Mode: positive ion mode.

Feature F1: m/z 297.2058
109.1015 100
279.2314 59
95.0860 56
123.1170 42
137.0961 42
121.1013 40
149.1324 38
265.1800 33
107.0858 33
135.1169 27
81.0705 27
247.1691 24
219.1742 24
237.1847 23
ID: Ion formula C17H29O4+; adduct and structure open. Confidence 0.96. tR 609 s.
Peak formulas, by exact mass: m/z 81.0705 C6H9+ | m/z 95.0860 C7H11+ | m/z 107.0858 C8H11+ | m/z 109.1015 C8H13+ | m/z 123.1170 C9H15+ | m/z 135.1169 C10H15+ | m/z 137.0961 C9H13O+ | m/z 149.1324 C11H17+ | m/z 219.1742 C15H23O+ (C2H6O3 lost) | m/z 237.1847 C15H25O2+ (C2H4O2 lost) | m/z 247.1691 C16H23O2+ (CH6O2 lost) | m/z 265.1800 C16H25O3+ (CH4O lost)

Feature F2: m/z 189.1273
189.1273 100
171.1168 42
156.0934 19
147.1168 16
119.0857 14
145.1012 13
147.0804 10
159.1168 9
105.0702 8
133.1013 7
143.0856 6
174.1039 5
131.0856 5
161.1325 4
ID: Ion formula C13H17O+; adduct and structure open. Confidence 1.00. tR 610 s.
Peak formulas, by exact mass: m/z 105.0702 C8H9+ (C5H8O lost) | m/z 119.0857 C9H11+ (C4H6O lost) | m/z 131.0856 C10H11+ (C3H6O lost) | m/z 143.0856 C11H11+ (C2H6O lost) | m/z 145.1012 C11H13+ (C2H4O lost) | m/z 147.0804 C10H11O+ (C3H6 lost) | m/z 147.1168 C11H15+ (C2H2O lost) | m/z 156.0934 C12H12+• | m/z 159.1168 C12H15+ (CH2O lost) | m/z 161.1325 C12H17+ (CO lost) | m/z 171.1168 C13H15+ (H2O lost) | m/z 174.1039 C12H14O+• | m/z 189.1273 C13H17O+ (precursor)

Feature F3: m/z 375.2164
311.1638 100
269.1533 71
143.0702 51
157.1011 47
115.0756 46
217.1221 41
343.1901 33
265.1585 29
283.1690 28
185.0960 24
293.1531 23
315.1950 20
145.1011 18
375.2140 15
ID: Ion formula C22H31O5+; adduct and structure open. Confidence 0.99. tR 610 s.
Peak formulas, by exact mass: m/z 115.0756 C6H11O2+ | m/z 143.0702 C7H11O3+ | m/z 145.1011 C11H13+ | m/z 157.1011 C12H13+ | m/z 185.0960 C13H13O+ | m/z 217.1221 C14H17O2+ | m/z 265.1585 C19H21O+ | m/z 269.1533 C18H21O2+ | m/z 283.1690 C19H23O2+ (C3H8O3 lost) | m/z 293.1531 C20H21O2+ (C2H10O3 lost) | m/z 311.1638 C20H23O3+ (C2H8O2 lost) | m/z 315.1950 C20H27O3+ (C2H4O2 lost) | m/z 343.1901 C21H27O4+ (CH4O lost) | m/z 375.2140 C22H31O5+ (precursor)

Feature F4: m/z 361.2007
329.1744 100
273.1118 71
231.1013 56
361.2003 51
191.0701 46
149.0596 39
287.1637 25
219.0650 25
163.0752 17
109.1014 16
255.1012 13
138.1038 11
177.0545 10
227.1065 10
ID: Ion formula C21H29O5+; adduct and structure open. Confidence 1.00. tR 611 s.
Peak formulas, by exact mass: m/z 109.1014 C8H13+ | m/z 149.0596 C9H9O2+ | m/z 163.0752 C10H11O2+ | m/z 177.0545 C10H9O3+ | m/z 191.0701 C11H11O3+ | m/z 219.0650 C12H11O4+ | m/z 227.1065 C15H15O2+ | m/z 231.1013 C14H15O3+ | m/z 273.1118 C16H17O4+ (C5H12O lost) | m/z 287.1637 C18H23O3+ (C3H6O2 lost) | m/z 329.1744 C20H25O4+ (CH4O lost) | m/z 361.2003 C21H29O5+ (precursor)

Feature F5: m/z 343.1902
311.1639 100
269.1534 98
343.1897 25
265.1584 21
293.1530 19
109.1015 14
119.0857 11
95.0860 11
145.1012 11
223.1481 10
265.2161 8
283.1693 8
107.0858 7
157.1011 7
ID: Ion formula C21H27O4+; adduct and structure open. Confidence 1.00. tR 612 s.
Peak formulas, by exact mass: m/z 95.0860 C7H11+ | m/z 107.0858 C8H11+ | m/z 109.1015 C8H13+ | m/z 119.0857 C9H11+ | m/z 145.1012 C11H13+ | m/z 157.1011 C12H13+ | m/z 223.1481 C17H19+ | m/z 265.1584 C19H21O+ (C2H6O3 lost) | m/z 269.1534 C18H21O2+ (C3H6O2 lost) | m/z 283.1693 C19H23O2+ (C2H4O2 lost) | m/z 311.1639 C20H23O3+ (CH4O lost) | m/z 343.1897 C21H27O4+ (precursor)

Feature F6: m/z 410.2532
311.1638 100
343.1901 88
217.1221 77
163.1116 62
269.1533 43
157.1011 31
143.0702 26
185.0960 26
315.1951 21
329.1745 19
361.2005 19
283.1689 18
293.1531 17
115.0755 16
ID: Ion C22H36NO6+, likely [M+NH4]+ of C22H32O6; structure open. Confidence 0.98. tR 612 s.
Peak formulas, by exact mass: m/z 115.0755 C6H11O2+ | m/z 143.0702 C7H11O3+ | m/z 157.1011 C12H13+ | m/z 163.1116 C11H15O+ | m/z 185.0960 C13H13O+ | m/z 217.1221 C14H17O2+ | m/z 283.1689 C19H23O2+ | m/z 293.1531 C20H21O2+ | m/z 311.1638 C20H23O3+ (C2H13NO3 lost) | m/z 315.1951 C20H27O3+ (C2H9NO3 lost) | m/z 329.1745 C20H25O4+ (C2H11NO2 lost) | m/z 343.1901 C21H27O4+ (CH9NO2 lost) | m/z 361.2005 C21H29O5+ (CH7NO lost)

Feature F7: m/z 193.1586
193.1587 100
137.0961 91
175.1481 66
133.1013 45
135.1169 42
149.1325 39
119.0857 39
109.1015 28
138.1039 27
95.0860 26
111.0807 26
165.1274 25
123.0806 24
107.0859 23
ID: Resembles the [M+H]+ spectrum of alpha-Cyperone (C=C(C)C1C=C2C(C)C(=O)CCC2(C)CC1, m/z 219.1743); the precursor differs by -C2H2. (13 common, 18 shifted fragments) That gives C13H20O ([M+H]+). Most simply C2H2 fewer, position undetermined. The scaffold is a hypothesis. tR 613 s.
Peak formulas, by exact mass: m/z 95.0860 C7H11+ (C6H10O lost) | m/z 107.0859 C8H11+ (C5H10O lost) | m/z 109.1015 C8H13+ (C5H8O lost) | m/z 111.0807 C7H11O+ (C6H10 lost) | m/z 119.0857 C9H11+ (C4H10O lost) | m/z 135.1169 C10H15+ (C3H6O lost) | m/z 137.0961 C9H13O+ (C4H8 lost) | m/z 149.1325 C11H17+ (C2H4O lost) | m/z 165.1274 C11H17O+ (C2H4 lost) | m/z 175.1481 C13H19+ (H2O lost) | m/z 193.1587 C13H21O+ (precursor)

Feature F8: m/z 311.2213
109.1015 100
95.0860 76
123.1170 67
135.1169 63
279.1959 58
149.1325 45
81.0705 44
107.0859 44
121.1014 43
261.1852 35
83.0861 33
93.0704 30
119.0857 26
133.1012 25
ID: Ion formula C18H31O4+; adduct and structure open. Confidence 1.00. tR 615 s.
Peak formulas, by exact mass: m/z 81.0705 C6H9+ | m/z 83.0861 C6H11+ | m/z 93.0704 C7H9+ | m/z 95.0860 C7H11+ | m/z 107.0859 C8H11+ | m/z 109.1015 C8H13+ | m/z 119.0857 C9H11+ | m/z 123.1170 C9H15+ | m/z 135.1169 C10H15+ | m/z 149.1325 C11H17+ | m/z 261.1852 C17H25O2+ (CH6O2 lost) | m/z 279.1959 C17H27O3+ (CH4O lost)

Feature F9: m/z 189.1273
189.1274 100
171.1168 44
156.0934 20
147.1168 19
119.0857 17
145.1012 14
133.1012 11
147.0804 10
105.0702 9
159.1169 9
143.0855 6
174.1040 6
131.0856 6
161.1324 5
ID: Ion formula C13H17O+; adduct and structure open. Confidence 1.00. tR 616 s.
Peak formulas, by exact mass: m/z 105.0702 C8H9+ (C5H8O lost) | m/z 119.0857 C9H11+ (C4H6O lost) | m/z 131.0856 C10H11+ (C3H6O lost) | m/z 143.0855 C11H11+ (C2H6O lost) | m/z 145.1012 C11H13+ (C2H4O lost) | m/z 147.0804 C10H11O+ (C3H6 lost) | m/z 147.1168 C11H15+ (C2H2O lost) | m/z 156.0934 C12H12+• | m/z 159.1169 C12H15+ (CH2O lost) | m/z 161.1324 C12H17+ (CO lost) | m/z 171.1168 C13H15+ (H2O lost) | m/z 174.1040 C12H14O+• | m/z 189.1274 C13H17O+ (precursor)

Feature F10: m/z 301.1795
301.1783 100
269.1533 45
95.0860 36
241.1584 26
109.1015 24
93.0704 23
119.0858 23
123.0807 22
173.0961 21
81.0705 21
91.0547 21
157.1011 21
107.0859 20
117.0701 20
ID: No annotation. tR 616 s.

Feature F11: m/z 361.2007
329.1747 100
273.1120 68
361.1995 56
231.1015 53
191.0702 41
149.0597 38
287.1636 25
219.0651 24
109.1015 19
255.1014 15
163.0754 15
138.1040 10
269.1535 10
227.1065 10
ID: Ion formula C21H29O5+; adduct and structure open. Confidence 1.00. tR 617 s.
Peak formulas, by exact mass: m/z 109.1015 C8H13+ | m/z 149.0597 C9H9O2+ | m/z 163.0754 C10H11O2+ | m/z 191.0702 C11H11O3+ | m/z 219.0651 C12H11O4+ | m/z 227.1065 C15H15O2+ | m/z 231.1015 C14H15O3+ | m/z 269.1535 C18H21O2+ (C3H8O3 lost) | m/z 273.1120 C16H17O4+ (C5H12O lost) | m/z 287.1636 C18H23O3+ (C3H6O2 lost) | m/z 329.1747 C20H25O4+ (CH4O lost) | m/z 361.1995 C21H29O5+ (precursor)

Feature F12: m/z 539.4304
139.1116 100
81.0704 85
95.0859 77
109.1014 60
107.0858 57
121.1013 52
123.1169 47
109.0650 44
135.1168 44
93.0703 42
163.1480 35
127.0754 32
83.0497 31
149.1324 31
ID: Level 4: C32H58O6 | [M+H]+. tR 617 s.
Peak formulas, by exact mass: m/z 81.0704 C6H9+ | m/z 83.0497 C5H7O+ | m/z 93.0703 C7H9+ | m/z 95.0859 C7H11+ | m/z 107.0858 C8H11+ | m/z 109.0650 C7H9O+ | m/z 109.1014 C8H13+ | m/z 123.1169 C9H15+ | m/z 127.0754 C7H11O2+ | m/z 135.1168 C10H15+ | m/z 139.1116 C9H15O+ | m/z 149.1324 C11H17+ | m/z 163.1480 C12H19+

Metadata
Source given for the study: environmental samples
Instrument: Q Exactive
Method: positive mode
Extract: PPL solid-phase extraction
Material: seawater dissolved organic matter
Study: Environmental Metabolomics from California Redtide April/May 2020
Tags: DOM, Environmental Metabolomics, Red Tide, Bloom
